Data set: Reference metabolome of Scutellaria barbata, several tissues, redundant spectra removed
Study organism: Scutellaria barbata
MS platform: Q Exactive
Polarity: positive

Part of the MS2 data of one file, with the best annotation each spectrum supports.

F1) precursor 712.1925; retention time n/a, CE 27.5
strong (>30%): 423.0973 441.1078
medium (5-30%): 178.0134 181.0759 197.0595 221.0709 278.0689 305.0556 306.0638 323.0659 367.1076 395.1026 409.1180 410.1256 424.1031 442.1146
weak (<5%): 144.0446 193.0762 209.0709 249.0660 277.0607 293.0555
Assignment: Not annotated.

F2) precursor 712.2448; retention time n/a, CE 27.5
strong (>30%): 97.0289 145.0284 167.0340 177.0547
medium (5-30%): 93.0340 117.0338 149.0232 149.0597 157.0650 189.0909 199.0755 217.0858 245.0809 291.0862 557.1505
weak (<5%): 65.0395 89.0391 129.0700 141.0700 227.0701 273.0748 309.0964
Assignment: C32H42NO17+; most likely C32H38O17 as [M+NH4]+. No structure assigned.
Peak assignments: m/z 65.0395 C5H5+ | m/z 89.0391 C7H5+ | m/z 93.0340 C6H5O+ | m/z 97.0289 C5H5O2+ | m/z 117.0338 C8H5O+ | m/z 145.0284 C9H5O2+ | m/z 149.0232 C8H5O3+ | m/z 149.0597 C9H9O2+ | m/z 157.0650 C11H9O+ | m/z 167.0340 C8H7O4+ | m/z 177.0547 C10H9O3+ | m/z 189.0909 C12H13O2+ | m/z 199.0755 C13H11O2+ | m/z 217.0858 C13H13O3+ | m/z 245.0809 C14H13O4+ | m/z 291.0862 C15H15O6+ | m/z 309.0964 C15H17O7+ | m/z 557.1505 C24H29O15+ loss of C8H13NO2

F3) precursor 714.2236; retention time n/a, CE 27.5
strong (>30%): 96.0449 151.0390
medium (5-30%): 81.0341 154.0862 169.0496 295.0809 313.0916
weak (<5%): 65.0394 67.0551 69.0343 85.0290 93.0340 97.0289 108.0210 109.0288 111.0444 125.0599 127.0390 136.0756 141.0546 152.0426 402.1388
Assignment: Ion formula probably C31H40NO18+.
Peak assignments: m/z 81.0341 C5H5O+ | m/z 151.0390 C8H7O3+ | m/z 154.0862 C8H12NO2+ | m/z 169.0496 C8H9O4+ | m/z 295.0809 C14H15O7+ | m/z 313.0916 C14H17O8+ | m/z 402.1388 C17H24NO10+

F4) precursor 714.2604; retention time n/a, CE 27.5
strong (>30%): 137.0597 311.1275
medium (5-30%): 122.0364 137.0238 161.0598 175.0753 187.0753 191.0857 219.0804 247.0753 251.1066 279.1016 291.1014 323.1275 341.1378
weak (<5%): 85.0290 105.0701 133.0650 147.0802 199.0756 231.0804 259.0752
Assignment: C32H44NO17+; most likely C32H40O17 as [M+NH4]+. No structure assigned.
Peak assignments: m/z 85.0290 C4H5O2+ | m/z 105.0701 C8H9+ | m/z 133.0650 C9H9O+ | m/z 137.0238 C7H5O3+ | m/z 137.0597 C8H9O2+ | m/z 161.0598 C10H9O2+ | m/z 175.0753 C11H11O2+ | m/z 187.0753 C12H11O2+ | m/z 191.0857 C15H11+ | m/z 199.0756 C13H11O2+ | m/z 219.0804 C16H11O+ | m/z 247.0753 C17H11O2+ | m/z 251.1066 C17H15O2+ | m/z 279.1016 C18H15O3+ | m/z 291.1014 C19H15O3+ | m/z 311.1275 C19H19O4+ | m/z 323.1275 C20H19O4+ | m/z 341.1378 C20H21O5+

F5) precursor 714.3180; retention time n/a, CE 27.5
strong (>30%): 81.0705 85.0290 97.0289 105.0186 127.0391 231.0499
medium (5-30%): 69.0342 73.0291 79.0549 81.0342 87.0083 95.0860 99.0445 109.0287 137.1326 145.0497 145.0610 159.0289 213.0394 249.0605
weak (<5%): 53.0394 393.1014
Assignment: Ion formula C30H52NO18+; adduct and structure open. Class: Organooxygen compounds.
Peak assignments: m/z 53.0394 C4H5+ | m/z 69.0342 C4H5O+ | m/z 73.0291 C3H5O2+ | m/z 79.0549 C6H7+ | m/z 81.0342 C5H5O+ | m/z 81.0705 C6H9+ | m/z 85.0290 C4H5O2+ | m/z 87.0083 C3H3O3+ | m/z 95.0860 C7H11+ | m/z 97.0289 C5H5O2+ | m/z 99.0445 C5H7O2+ | m/z 105.0186 C3H5O4+ | m/z 109.0287 C6H5O2+ | m/z 127.0391 C6H7O3+ | m/z 137.1326 C10H17+ | m/z 145.0497 C6H9O4+ | m/z 159.0289 C6H7O5+ | m/z 213.0394 C9H9O6+ | m/z 231.0499 C9H11O7+ | m/z 249.0605 C9H13O8+

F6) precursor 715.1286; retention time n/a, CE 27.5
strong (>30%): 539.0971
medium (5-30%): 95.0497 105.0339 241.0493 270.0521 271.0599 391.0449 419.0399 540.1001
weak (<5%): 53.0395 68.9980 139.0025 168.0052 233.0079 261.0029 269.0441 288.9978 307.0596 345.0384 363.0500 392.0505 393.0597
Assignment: C36H27O16+; most likely C36H26O16 as [M+H]+. No structure assigned.
Peak assignments: m/z 95.0497 C6H7O+ | m/z 105.0339 C7H5O+ | m/z 241.0493 C14H9O4+ | m/z 271.0599 C15H11O5+ | m/z 307.0596 C18H11O5+ | m/z 391.0449 C21H11O8+ | m/z 393.0597 C21H13O8+ | m/z 539.0971 C30H19O10+ loss of C6H8O6

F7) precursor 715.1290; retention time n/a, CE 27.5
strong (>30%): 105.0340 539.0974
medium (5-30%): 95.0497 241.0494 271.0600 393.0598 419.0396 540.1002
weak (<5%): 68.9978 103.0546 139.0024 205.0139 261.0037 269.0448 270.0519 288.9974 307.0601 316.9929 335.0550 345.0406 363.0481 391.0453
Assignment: C36H27O16+; most likely C36H26O16 as [M+H]+. No structure assigned.
Peak assignments: m/z 95.0497 C6H7O+ | m/z 105.0340 C7H5O+ | m/z 241.0494 C14H9O4+ | m/z 271.0600 C15H11O5+ | m/z 307.0601 C18H11O5+ | m/z 391.0453 C21H11O8+ | m/z 393.0598 C21H13O8+ | m/z 539.0974 C30H19O10+ loss of C6H8O6

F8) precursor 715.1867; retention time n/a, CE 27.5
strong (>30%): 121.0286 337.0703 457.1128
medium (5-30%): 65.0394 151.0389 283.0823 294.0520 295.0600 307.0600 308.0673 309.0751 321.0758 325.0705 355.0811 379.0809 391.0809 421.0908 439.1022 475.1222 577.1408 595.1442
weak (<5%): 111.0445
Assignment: C34H35O17+; most likely C34H34O17 as [M+H]+. No structure assigned.
Peak assignments: m/z 65.0394 C5H5+ | m/z 111.0445 C6H7O2+ | m/z 121.0286 C7H5O2+ | m/z 151.0389 C8H7O3+ | m/z 283.0823 C13H15O7+ | m/z 295.0600 C17H11O5+ | m/z 307.0600 C18H11O5+ | m/z 309.0751 C18H13O5+ | m/z 321.0758 C19H13O5+ | m/z 325.0705 C18H13O6+ | m/z 337.0703 C19H13O6+ | m/z 355.0811 C19H15O7+ | m/z 379.0809 C21H15O7+ | m/z 391.0809 C22H15O7+ | m/z 421.0908 C23H17O8+ | m/z 439.1022 C23H19O9+ | m/z 457.1128 C23H21O10+ | m/z 577.1408 C23H29O17+ loss of C11H6 | m/z 595.1442 C30H27O13+ loss of C4H8O4

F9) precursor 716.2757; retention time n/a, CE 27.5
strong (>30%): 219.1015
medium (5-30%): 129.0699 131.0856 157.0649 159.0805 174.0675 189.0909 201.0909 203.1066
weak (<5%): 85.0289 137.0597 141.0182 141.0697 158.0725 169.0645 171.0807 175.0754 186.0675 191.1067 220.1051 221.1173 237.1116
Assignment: C32H46NO17+; most likely C32H42O17 as [M+NH4]+. No structure assigned. Class: Lignan glycosides.
Peak assignments: m/z 129.0699 C10H9+ | m/z 131.0856 C10H11+ | m/z 141.0697 C11H9+ | m/z 157.0649 C11H9O+ | m/z 159.0805 C11H11O+ | m/z 174.0675 C11H10O2+• | m/z 189.0909 C12H13O2+ | m/z 201.0909 C13H13O2+ | m/z 203.1066 C13H15O2+ | m/z 219.1015 C13H15O3+

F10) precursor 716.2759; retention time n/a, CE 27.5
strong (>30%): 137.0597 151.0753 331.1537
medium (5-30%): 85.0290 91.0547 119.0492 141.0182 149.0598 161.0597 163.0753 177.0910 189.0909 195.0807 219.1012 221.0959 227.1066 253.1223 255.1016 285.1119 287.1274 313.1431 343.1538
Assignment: C32H46NO17+; most likely C32H42O17 as [M+NH4]+. No structure assigned. Class: 2-arylbenzofuran flavonoids.
Peak assignments: m/z 85.0290 C4H5O2+ | m/z 91.0547 C7H7+ | m/z 119.0492 C8H7O+ | m/z 137.0597 C8H9O2+ | m/z 141.0182 C6H5O4+ | m/z 149.0598 C9H9O2+ | m/z 151.0753 C9H11O2+ | m/z 161.0597 C10H9O2+ | m/z 163.0753 C10H11O2+ | m/z 177.0910 C11H13O2+ | m/z 189.0909 C12H13O2+ | m/z 195.0807 C14H11O+ | m/z 219.1012 C13H15O3+ | m/z 221.0959 C16H13O+ | m/z 227.1066 C15H15O2+ | m/z 253.1223 C17H17O2+ | m/z 255.1016 C16H15O3+ | m/z 285.1119 C17H17O4+ | m/z 287.1274 C17H19O4+ | m/z 313.1431 C19H21O4+ | m/z 331.1537 C19H23O5+ | m/z 343.1538 C20H23O5+

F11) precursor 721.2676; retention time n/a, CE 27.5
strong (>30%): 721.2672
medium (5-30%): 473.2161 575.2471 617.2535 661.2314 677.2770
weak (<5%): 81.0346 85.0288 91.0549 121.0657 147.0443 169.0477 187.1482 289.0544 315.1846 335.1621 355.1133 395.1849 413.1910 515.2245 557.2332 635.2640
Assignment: Ion formula C33H46NaO16+; adduct and structure open.
Peak assignments: m/z 81.0346 C5H5O+ | m/z 85.0288 C4H5O2+ | m/z 91.0549 C7H7+ | m/z 121.0657 C8H9O+ | m/z 147.0443 C9H7O2+ | m/z 169.0477 C6H10NaO4+ | m/z 187.1482 C14H19+ | m/z 289.0544 C9H14NaO9+ | m/z 335.1621 C20H24NaO3+ | m/z 355.1133 C27H15O+ | m/z 395.1849 C24H27O5+ | m/z 515.2245 C26H36NaO9+ | m/z 575.2471 C28H40NaO11+ loss of C5H6O5 | m/z 677.2770 C32H46NaO14+ loss of CO2 | m/z 721.2672 C33H46NaO16+ precursor

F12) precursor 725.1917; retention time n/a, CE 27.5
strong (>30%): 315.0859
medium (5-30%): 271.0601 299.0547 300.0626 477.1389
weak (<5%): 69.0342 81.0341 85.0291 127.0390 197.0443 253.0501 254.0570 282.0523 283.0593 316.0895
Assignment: C32H37O19+; most likely C32H36O19 as [M+H]+. No structure assigned.
Peak assignments: m/z 271.0601 C15H11O5+ | m/z 299.0547 C16H11O6+ | m/z 300.0626 C16H12O6+• | m/z 315.0859 C17H15O6+ | m/z 477.1389 C23H25O11+
